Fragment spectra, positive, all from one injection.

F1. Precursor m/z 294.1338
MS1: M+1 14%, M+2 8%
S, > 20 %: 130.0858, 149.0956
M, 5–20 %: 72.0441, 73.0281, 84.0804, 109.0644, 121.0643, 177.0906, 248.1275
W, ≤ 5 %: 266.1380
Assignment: Ion C15H20NO5+, likely [M+H]+ of C15H19NO5; structure open. Elutes at 0.6 min. CE 35.
Fragment ions: m/z 72.0441 C3H6NO+; m/z 73.0281 C3H5O2+; m/z 84.0804 C5H10N+; m/z 109.0644 C7H9O+; m/z 121.0643 C8H9O+; m/z 130.0858 C6H12NO2+; m/z 149.0956 C10H13O+; m/z 177.0906 C11H13O2+; m/z 248.1275 C14H18NO3+; m/z 266.1380 C14H20NO4+

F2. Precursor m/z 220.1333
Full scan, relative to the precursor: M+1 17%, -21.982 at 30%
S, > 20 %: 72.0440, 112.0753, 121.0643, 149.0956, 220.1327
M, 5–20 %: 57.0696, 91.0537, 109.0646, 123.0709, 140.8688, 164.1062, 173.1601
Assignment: Ion formula C13H18NO2+; adduct and structure open. Elutes at 0.5 min. CE 35.
Fragment ions: m/z 57.0696 C4H9+; m/z 72.0440 C3H6NO+; m/z 91.0537 C7H7+; m/z 109.0646 C7H9O+; m/z 112.0753 C6H10NO+; m/z 121.0643 C8H9O+; m/z 149.0956 C10H13O+; m/z 164.1062 C10H14NO+; m/z 220.1327 precursor

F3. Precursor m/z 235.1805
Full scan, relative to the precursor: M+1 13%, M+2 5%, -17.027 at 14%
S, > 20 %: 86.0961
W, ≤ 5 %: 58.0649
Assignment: Ion C14H23N2O+, likely [M+H]+ of C14H22N2O; structure open. Elutes at 0.5 min. CE 35.
Fragment ions: m/z 58.0649 C3H8N+; m/z 86.0961 C5H12N+

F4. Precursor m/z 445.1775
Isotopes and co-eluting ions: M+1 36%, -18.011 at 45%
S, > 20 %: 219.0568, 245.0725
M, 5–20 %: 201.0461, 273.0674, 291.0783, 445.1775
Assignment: Unknown. Elutes at 0.5 min. CE 35.

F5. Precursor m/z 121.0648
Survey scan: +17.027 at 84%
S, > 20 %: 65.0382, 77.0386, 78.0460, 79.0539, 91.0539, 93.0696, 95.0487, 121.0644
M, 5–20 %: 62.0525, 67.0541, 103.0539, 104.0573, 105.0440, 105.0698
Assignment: Ion formula C8H9O+; adduct and structure open. Elutes at 0.6 min. CE 35.
Fragment ions: m/z 65.0382 C5H5+; m/z 67.0541 C5H7+; m/z 77.0386 C6H5+; m/z 78.0460 C6H6+•; m/z 79.0539 C6H7+; m/z 91.0539 C7H7+; m/z 93.0696 C7H9+; m/z 95.0487 C6H7O+; m/z 103.0539 C8H7+; m/z 121.0644 precursor

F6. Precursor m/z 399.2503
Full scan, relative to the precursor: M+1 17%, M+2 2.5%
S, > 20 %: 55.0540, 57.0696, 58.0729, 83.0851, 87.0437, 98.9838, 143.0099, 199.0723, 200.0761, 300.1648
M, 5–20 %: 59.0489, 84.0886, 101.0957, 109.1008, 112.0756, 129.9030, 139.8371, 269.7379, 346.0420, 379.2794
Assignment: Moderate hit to Tri(butoxyethyl)phosphate, CCCCOCCOP(=O)(OCCOCCCC)OCCOCCCC; C18H39O7P as [M+H]+. The formula is firmer than the structure. (Organic acids and derivatives / Organic phosphoric acids and derivatives). Elutes at 0.6 min. CE 35.
Fragment ions: m/z 55.0540 C4H7+; m/z 57.0696 C4H9+; m/z 59.0489 C3H7O+; m/z 83.0851 C6H11+; m/z 98.9838 H4O4P+; m/z 101.0957 C6H13O+; m/z 143.0099 C2H8O5P+; m/z 199.0723 C6H16O5P+

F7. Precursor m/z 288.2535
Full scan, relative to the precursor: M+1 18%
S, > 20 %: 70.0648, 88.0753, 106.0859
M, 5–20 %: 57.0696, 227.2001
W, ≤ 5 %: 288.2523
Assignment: Neutral formula C16H33NO3 ([M+H]+); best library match Lauryl diethanolamide, SMILES CCCCCCCCCCCC(=O)N(CCO)CCO. Branching and double-bond position are not determined by this spectrum. (Fatty Acyls). Elutes at 0.6 min. CE 35.
Fragment ions: m/z 57.0696 C4H9+; m/z 70.0648 C4H8N+; m/z 88.0753 C4H10NO+; m/z 106.0859 C4H12NO2+; m/z 227.2001 C14H27O2+; m/z 288.2523 precursor

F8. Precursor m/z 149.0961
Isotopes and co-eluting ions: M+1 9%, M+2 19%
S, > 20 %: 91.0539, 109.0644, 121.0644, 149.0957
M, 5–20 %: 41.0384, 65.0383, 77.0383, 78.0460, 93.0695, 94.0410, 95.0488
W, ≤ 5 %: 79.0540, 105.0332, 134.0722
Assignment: Ion formula C10H13O+; adduct and structure open. Elutes at 0.6 min. CE 35.
Fragment ions: m/z 41.0384 C3H5+; m/z 65.0383 C5H5+; m/z 77.0383 C6H5+; m/z 79.0540 C6H7+; m/z 91.0539 C7H7+; m/z 93.0695 C7H9+; m/z 94.0410 C6H6O+•; m/z 95.0488 C6H7O+; m/z 105.0332 C7H5O+; m/z 109.0644 C7H9O+; m/z 121.0644 C8H9O+; m/z 149.0957 precursor

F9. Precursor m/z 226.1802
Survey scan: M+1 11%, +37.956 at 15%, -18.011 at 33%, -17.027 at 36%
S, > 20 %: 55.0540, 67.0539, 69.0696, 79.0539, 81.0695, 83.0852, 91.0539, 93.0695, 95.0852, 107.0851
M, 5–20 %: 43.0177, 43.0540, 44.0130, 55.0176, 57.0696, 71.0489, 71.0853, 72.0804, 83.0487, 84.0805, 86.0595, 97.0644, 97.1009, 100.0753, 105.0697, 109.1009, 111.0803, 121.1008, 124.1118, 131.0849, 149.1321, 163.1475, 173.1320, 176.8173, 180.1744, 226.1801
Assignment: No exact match. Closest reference: FA 13:1;O2 ([M+H-H2O]+ 227.1642), shifted by -0.9840 (+HN -O). That gives C13H24NO2+. Suggests O replaced by NH (such as acid to amide). The scaffold is a hypothesis. Elutes at 0.5 min. CE 35.
Fragment ions: m/z 55.0176 C3H3O+; m/z 55.0540 C4H7+; m/z 57.0696 C4H9+; m/z 67.0539 C5H7+; m/z 69.0696 C5H9+; m/z 71.0489 C4H7O+; m/z 71.0853 C5H11+; m/z 72.0804 C4H10N+; m/z 79.0539 C6H7+; m/z 81.0695 C6H9+; m/z 83.0487 C5H7O+; m/z 83.0852 C6H11+; m/z 84.0805 C5H10N+; m/z 93.0695 C7H9+; m/z 95.0852 C7H11+; m/z 97.0644 C6H9O+; m/z 97.1009 C7H13+; m/z 100.0753 C5H10NO+; m/z 107.0851 C8H11+; m/z 109.1009 C8H13+; m/z 111.0803 C7H11O+; m/z 121.1008 C9H13+; m/z 124.1118 C8H14N+; m/z 163.1475 C12H19+; m/z 180.1744 C12H22N+; m/z 226.1801 precursor

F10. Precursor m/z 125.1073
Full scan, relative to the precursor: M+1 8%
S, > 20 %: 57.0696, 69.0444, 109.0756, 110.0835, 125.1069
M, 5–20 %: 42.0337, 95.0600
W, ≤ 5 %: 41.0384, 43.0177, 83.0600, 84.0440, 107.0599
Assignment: Ion formula C7H13N2+; adduct and structure open. Class: Azoles. Elutes at 0.5 min. CE 35.
Fragment ions: m/z 41.0384 C3H5+; m/z 42.0337 C2H4N+; m/z 57.0696 C4H9+; m/z 69.0444 C3H5N2+; m/z 83.0600 C4H7N2+; m/z 95.0600 C5H7N2+; m/z 109.0756 C6H9N2+; m/z 125.1069 precursor

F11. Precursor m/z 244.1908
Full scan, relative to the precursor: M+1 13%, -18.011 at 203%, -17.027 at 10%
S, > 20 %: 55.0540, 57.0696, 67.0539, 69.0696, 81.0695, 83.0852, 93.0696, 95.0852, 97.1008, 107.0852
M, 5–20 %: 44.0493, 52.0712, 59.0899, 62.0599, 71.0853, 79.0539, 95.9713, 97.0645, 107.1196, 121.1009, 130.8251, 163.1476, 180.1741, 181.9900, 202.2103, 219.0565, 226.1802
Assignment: Ion C13H26NO3+, likely [M+H]+ of C13H25NO3; structure open. Elutes at 0.5 min. CE 35.
Fragment ions: m/z 44.0493 C2H6N+; m/z 55.0540 C4H7+; m/z 57.0696 C4H9+; m/z 62.0599 C2H8NO+; m/z 67.0539 C5H7+; m/z 69.0696 C5H9+; m/z 71.0853 C5H11+; m/z 79.0539 C6H7+; m/z 81.0695 C6H9+; m/z 83.0852 C6H11+; m/z 93.0696 C7H9+; m/z 95.0852 C7H11+; m/z 97.0645 C6H9O+; m/z 97.1008 C7H13+; m/z 107.0852 C8H11+; m/z 121.1009 C9H13+; m/z 163.1476 C12H19+; m/z 180.1741 C12H22N+; m/z 226.1802 C13H24NO2+

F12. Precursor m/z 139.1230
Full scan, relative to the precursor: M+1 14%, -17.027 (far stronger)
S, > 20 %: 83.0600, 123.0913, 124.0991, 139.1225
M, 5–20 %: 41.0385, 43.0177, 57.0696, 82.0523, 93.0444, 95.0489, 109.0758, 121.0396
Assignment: Ion formula C8H15N2+; adduct and structure open. Elutes at 0.5 min. CE 35.
Fragment ions: m/z 41.0385 C3H5+; m/z 57.0696 C4H9+; m/z 83.0600 C4H7N2+; m/z 109.0758 C6H9N2+; m/z 123.0913 C7H11N2+; m/z 139.1225 precursor

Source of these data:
Organism or sample type: Homo sapiens
Instrument: Thermo Orbitrap Fusion Lumos Tribrid
Time: day 28 after CAR T infusion
Material: bone marrow serum
Treatment: CD19 CAR T cell therapy
Method: HILIC positive
Clinical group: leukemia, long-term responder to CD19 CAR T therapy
Sample metadata: outcome: Long-term responders
Project: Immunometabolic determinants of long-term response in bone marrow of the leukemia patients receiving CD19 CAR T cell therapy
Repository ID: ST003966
